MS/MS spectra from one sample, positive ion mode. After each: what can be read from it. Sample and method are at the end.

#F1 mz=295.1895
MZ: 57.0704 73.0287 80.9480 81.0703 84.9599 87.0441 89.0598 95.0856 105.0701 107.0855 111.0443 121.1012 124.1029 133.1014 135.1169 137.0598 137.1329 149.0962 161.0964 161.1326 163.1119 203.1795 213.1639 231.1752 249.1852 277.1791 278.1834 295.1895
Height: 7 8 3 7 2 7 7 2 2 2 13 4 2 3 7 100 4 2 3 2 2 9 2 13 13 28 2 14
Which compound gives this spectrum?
Ion C17H27O4+, likely [M+H]+ of C17H26O4; structure open. tR 3.5 min.
Peaks: 57.0704: C4H9+; 73.0287: C3H5O2+; 81.0703: C6H9+; 87.0441: C4H7O2+; 111.0443: C6H7O2+; 135.1169: C10H15+; 137.0598: C8H9O2+; 203.1795: C15H23+ (C2H4O4 lost); 231.1752: C16H23O+ (CH2O2 + H2O lost); 249.1852: C16H25O2+ (CH2O2 lost); 277.1791: C17H25O3+ (H2O lost); 295.1895: C17H27O4+ (precursor)

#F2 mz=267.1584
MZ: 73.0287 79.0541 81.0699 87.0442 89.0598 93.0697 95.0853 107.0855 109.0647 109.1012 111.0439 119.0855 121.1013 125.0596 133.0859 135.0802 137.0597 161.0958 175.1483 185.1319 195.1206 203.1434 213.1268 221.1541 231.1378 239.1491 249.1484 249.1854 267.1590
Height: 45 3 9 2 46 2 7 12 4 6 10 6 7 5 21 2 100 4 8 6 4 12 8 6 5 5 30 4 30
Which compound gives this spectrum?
The ion is C15H23O4+. tR 3.6 min.
Peaks: 73.0287: C3H5O2+; 81.0699: C6H9+; 95.0853: C7H11+; 107.0855: C8H11+; 109.0647: C7H9O+; 109.1012: C8H13+; 111.0439: C6H7O2+; 119.0855: C9H11+; 121.1013: C9H13+; 125.0596: C7H9O2+; 137.0597: C8H9O2+; 175.1483: C13H19+ (C2H4O4 lost); 185.1319: C14H17+ (CH6O4 lost); 203.1434: C14H19O+ (CH2O2 + H2O lost); 213.1268: C15H17O+ (3 H2O lost); 221.1541: C14H21O2+ (CH2O2 lost); 231.1378: C15H19O2+ (2 H2O lost); 249.1484: C15H21O3+ (H2O lost); 267.1590: C15H23O4+ (precursor)

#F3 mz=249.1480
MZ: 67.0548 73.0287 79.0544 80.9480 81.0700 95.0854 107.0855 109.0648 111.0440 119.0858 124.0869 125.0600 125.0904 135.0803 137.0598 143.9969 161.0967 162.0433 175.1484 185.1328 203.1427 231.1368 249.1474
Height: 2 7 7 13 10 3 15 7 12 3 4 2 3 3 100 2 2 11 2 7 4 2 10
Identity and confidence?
The ion is C15H21O3+. tR 3.6 min.
Peaks: 73.0287: C3H5O2+; 79.0544: C6H7+; 81.0700: C6H9+; 107.0855: C8H11+; 109.0648: C7H9O+; 111.0440: C6H7O2+; 137.0598: C8H9O2+; 185.1328: C14H17+ (CH2O2 + H2O lost); 249.1474: C15H21O3+ (precursor)

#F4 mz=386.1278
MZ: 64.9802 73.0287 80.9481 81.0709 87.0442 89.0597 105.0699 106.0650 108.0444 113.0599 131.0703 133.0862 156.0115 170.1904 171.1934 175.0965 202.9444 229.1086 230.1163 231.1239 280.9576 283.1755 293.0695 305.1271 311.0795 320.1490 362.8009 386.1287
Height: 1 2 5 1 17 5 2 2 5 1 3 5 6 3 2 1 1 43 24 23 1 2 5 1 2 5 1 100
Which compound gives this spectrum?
Ion C18H20N5O3S+, likely [M+H]+ of C18H19N5O3S; structure open. Class: Benzene and substituted derivatives. tR 3.6 min.
Peaks: 73.0287: C3H5O2+; 87.0442: C4H7O2+; 106.0650: C7H8N+; 108.0444: C6H6NO+; 131.0703: C6H11O3+; 156.0115: C6H6NO2S+; 229.1086: C12H13N4O+; 231.1239: C12H15N4O+; 293.0695: C12H13N4O3S+ (C6H7N lost); 320.1490: C18H18N5O+ (H2O2S lost); 386.1287: C18H20N5O3S+ (precursor)

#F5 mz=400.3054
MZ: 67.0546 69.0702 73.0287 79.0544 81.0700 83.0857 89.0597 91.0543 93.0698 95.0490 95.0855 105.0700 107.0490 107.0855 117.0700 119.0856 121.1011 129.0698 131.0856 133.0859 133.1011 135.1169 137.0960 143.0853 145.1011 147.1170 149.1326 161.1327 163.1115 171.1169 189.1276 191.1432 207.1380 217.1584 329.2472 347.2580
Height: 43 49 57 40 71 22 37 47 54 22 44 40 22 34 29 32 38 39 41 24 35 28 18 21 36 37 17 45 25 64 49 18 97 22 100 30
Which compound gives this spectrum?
Ion C22H42NO5+, likely [M+NH4]+ of C22H38O5; structure open. tR 3.6 min.
Peaks: 67.0546: C5H7+; 69.0702: C5H9+; 73.0287: C3H5O2+; 79.0544: C6H7+; 81.0700: C6H9+; 83.0857: C6H11+; 91.0543: C7H7+; 93.0698: C7H9+; 95.0490: C6H7O+; 95.0855: C7H11+; 105.0700: C8H9+; 107.0490: C7H7O+; 107.0855: C8H11+; 117.0700: C9H9+; 119.0856: C9H11+; 121.1011: C9H13+; 129.0698: C10H9+; 131.0856: C10H11+; 133.1011: C10H13+; 135.1169: C10H15+; 137.0960: C9H13O+; 143.0853: C11H11+; 145.1011: C11H13+; 147.1170: C11H15+; 149.1326: C11H17+; 161.1327: C12H17+; 163.1115: C11H15O+; 171.1169: C13H15+; 189.1276: C13H17O+; 191.1432: C13H19O+; 207.1380: C13H19O2+; 217.1584: C15H21O+; 329.2472: C22H33O2+ (H9NO3 lost); 347.2580: C22H35O3+ (2 H2O + NH3 lost)

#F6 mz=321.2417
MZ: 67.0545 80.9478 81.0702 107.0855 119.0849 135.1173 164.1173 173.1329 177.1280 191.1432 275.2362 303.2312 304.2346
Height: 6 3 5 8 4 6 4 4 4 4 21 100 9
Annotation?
Ion C20H33O3+, likely [M+H]+ of C20H32O3; structure open. tR 3.7 min.
Peaks: 67.0545: C5H7+; 81.0702: C6H9+; 107.0855: C8H11+; 119.0849: C9H11+; 135.1173: C10H15+; 177.1280: C12H17O+; 191.1432: C13H19O+; 275.2362: C19H31O+ (CH2O2 lost); 303.2312: C20H31O2+ (H2O lost)

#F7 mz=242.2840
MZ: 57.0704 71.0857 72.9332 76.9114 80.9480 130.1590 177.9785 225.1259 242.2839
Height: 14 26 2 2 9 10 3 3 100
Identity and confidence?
The ion is C16H36N+. tR 3.7 min.
Peaks: 57.0704: C4H9+; 71.0857: C5H11+; 130.1590: C8H20N+; 242.2839: C16H36N+ (precursor)

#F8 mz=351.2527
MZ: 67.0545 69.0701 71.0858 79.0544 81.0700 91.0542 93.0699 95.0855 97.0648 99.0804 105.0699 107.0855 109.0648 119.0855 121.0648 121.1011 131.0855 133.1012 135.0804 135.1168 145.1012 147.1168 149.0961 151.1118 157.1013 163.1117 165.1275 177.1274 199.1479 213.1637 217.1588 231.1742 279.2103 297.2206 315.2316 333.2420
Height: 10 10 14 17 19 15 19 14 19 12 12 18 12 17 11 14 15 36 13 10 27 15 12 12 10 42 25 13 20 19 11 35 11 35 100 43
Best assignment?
Ion C21H35O4+, likely [M+H]+ of C21H34O4; structure open. tR 3.8 min.
Peaks: 67.0545: C5H7+; 69.0701: C5H9+; 71.0858: C5H11+; 79.0544: C6H7+; 81.0700: C6H9+; 91.0542: C7H7+; 93.0699: C7H9+; 95.0855: C7H11+; 97.0648: C6H9O+; 99.0804: C6H11O+; 105.0699: C8H9+; 107.0855: C8H11+; 109.0648: C7H9O+; 119.0855: C9H11+; 121.0648: C8H9O+; 121.1011: C9H13+; 131.0855: C10H11+; 133.1012: C10H13+; 135.0804: C9H11O+; 135.1168: C10H15+; 145.1012: C11H13+; 147.1168: C11H15+; 149.0961: C10H13O+; 151.1118: C10H15O+; 157.1013: C12H13+; 163.1117: C11H15O+; 165.1275: C11H17O+; 177.1274: C12H17O+; 217.1588: C15H21O+; 231.1742: C16H23O+; 279.2103: C21H27+ (H8O4 lost); 297.2206: C21H29O+ (3 H2O lost); 315.2316: C21H31O2+ (2 H2O lost); 333.2420: C21H33O3+ (H2O lost)

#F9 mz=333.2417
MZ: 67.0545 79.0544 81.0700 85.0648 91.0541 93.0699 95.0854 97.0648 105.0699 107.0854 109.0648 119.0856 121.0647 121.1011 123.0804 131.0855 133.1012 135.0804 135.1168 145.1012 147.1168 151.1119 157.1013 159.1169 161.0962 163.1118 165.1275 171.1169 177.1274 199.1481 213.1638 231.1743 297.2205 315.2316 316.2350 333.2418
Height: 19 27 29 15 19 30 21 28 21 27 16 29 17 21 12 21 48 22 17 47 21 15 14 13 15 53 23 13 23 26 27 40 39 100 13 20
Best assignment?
The ion is C21H33O3+. tR 3.8 min.
Peaks: 67.0545: C5H7+; 79.0544: C6H7+; 81.0700: C6H9+; 85.0648: C5H9O+; 91.0541: C7H7+; 93.0699: C7H9+; 95.0854: C7H11+; 97.0648: C6H9O+; 105.0699: C8H9+; 107.0854: C8H11+; 109.0648: C7H9O+; 119.0856: C9H11+; 121.0647: C8H9O+; 121.1011: C9H13+; 123.0804: C8H11O+; 131.0855: C10H11+; 133.1012: C10H13+; 135.0804: C9H11O+; 135.1168: C10H15+; 145.1012: C11H13+; 147.1168: C11H15+; 151.1119: C10H15O+; 157.1013: C12H13+; 159.1169: C12H15+; 161.0962: C11H13O+; 163.1118: C11H15O+; 165.1275: C11H17O+; 171.1169: C13H15+; 177.1274: C12H17O+; 199.1481: C15H19+; 213.1638: C16H21+; 231.1743: C16H23O+; 297.2205: C21H29O+ (2 H2O lost); 315.2316: C21H31O2+ (H2O lost); 333.2418: C21H33O3+ (precursor)

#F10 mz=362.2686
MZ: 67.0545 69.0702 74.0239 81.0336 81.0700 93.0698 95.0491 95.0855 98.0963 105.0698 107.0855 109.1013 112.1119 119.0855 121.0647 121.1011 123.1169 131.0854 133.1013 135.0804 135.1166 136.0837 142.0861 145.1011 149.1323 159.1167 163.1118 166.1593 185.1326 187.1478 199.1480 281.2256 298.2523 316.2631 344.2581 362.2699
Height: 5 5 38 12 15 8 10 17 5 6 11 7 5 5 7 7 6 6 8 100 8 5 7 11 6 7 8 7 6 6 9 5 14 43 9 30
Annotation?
The ion is C22H36NO3+. tR 3.8 min.
Peaks: 67.0545: C5H7+; 69.0702: C5H9+; 74.0239: C2H4NO2+; 81.0336: C5H5O+; 81.0700: C6H9+; 93.0698: C7H9+; 95.0491: C6H7O+; 95.0855: C7H11+; 98.0963: C6H12N+; 105.0698: C8H9+; 107.0855: C8H11+; 109.1013: C8H13+; 112.1119: C7H14N+; 119.0855: C9H11+; 121.0647: C8H9O+; 121.1011: C9H13+; 123.1169: C9H15+; 131.0854: C10H11+; 133.1013: C10H13+; 135.0804: C9H11O+; 135.1166: C10H15+; 142.0861: C7H12NO2+; 145.1011: C11H13+; 149.1323: C11H17+; 159.1167: C12H15+; 163.1118: C11H15O+; 166.1593: C11H20N+; 185.1326: C14H17+; 187.1478: C14H19+; 199.1480: C15H19+; 281.2256: C21H29+ (CH7NO3 lost); 298.2523: C21H32N+ (CH2O2 + H2O lost); 316.2631: C21H34NO+ (CH2O2 lost); 344.2581: C22H34NO2+ (H2O lost); 362.2699: C22H36NO3+ (precursor)

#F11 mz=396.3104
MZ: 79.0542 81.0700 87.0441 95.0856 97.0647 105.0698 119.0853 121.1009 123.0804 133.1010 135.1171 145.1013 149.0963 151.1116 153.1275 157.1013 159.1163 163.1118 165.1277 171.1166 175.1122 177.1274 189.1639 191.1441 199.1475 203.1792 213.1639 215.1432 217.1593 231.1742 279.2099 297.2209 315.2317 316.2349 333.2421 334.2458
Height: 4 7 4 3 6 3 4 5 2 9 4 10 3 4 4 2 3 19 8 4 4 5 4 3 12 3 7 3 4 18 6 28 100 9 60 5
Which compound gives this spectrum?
Ion C23H42NO4+, likely [M+NH4]+ of C23H38O4; structure open. tR 3.8 min.
Peaks: 81.0700: C6H9+; 87.0441: C4H7O2+; 97.0647: C6H9O+; 119.0853: C9H11+; 121.1009: C9H13+; 133.1010: C10H13+; 135.1171: C10H15+; 145.1013: C11H13+; 151.1116: C10H15O+; 153.1275: C10H17O+; 163.1118: C11H15O+; 165.1277: C11H17O+; 171.1166: C13H15+; 177.1274: C12H17O+; 189.1639: C14H21+; 199.1475: C15H19+; 213.1639: C16H21+; 217.1593: C15H21O+; 279.2099: C21H27+; 297.2209: C21H29O+ (C2H13NO3 lost); 315.2317: C21H31O2+ (C2H11NO2 lost); 333.2421: C21H33O3+ (C2H9NO lost)

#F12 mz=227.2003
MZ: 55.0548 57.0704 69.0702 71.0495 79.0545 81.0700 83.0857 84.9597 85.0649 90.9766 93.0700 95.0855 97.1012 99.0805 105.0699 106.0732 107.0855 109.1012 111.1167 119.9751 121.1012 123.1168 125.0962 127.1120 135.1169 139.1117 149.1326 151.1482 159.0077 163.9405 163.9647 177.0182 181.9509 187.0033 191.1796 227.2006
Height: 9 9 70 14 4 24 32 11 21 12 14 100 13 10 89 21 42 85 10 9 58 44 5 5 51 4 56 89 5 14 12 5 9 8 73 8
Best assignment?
Ion C14H27O2+, likely [M+H]+ of C14H26O2; structure open. tR 3.9 min.
Peaks: 55.0548: C4H7+; 57.0704: C4H9+; 69.0702: C5H9+; 71.0495: C4H7O+; 79.0545: C6H7+; 81.0700: C6H9+; 83.0857: C6H11+; 85.0649: C5H9O+; 93.0700: C7H9+; 95.0855: C7H11+; 97.1012: C7H13+; 99.0805: C6H11O+; 105.0699: C8H9+; 107.0855: C8H11+; 109.1012: C8H13+; 111.1167: C8H15+; 121.1012: C9H13+; 123.1168: C9H15+; 125.0962: C8H13O+; 127.1120: C8H15O+; 139.1117: C9H15O+ (C5H12O lost); 149.1326: C11H17+ (C3H10O2 lost); 151.1482: C11H19+ (C3H8O2 lost); 191.1796: C14H23+ (2 H2O lost); 227.2006: C14H27O2+ (precursor)

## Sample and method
Source given for the study: environmental samples
Mass spectrometer: Q Exactive
Preparation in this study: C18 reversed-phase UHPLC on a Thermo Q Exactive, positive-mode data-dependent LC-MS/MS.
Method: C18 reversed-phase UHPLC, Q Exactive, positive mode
Data set: EMP 500 Metabolomics
Tags: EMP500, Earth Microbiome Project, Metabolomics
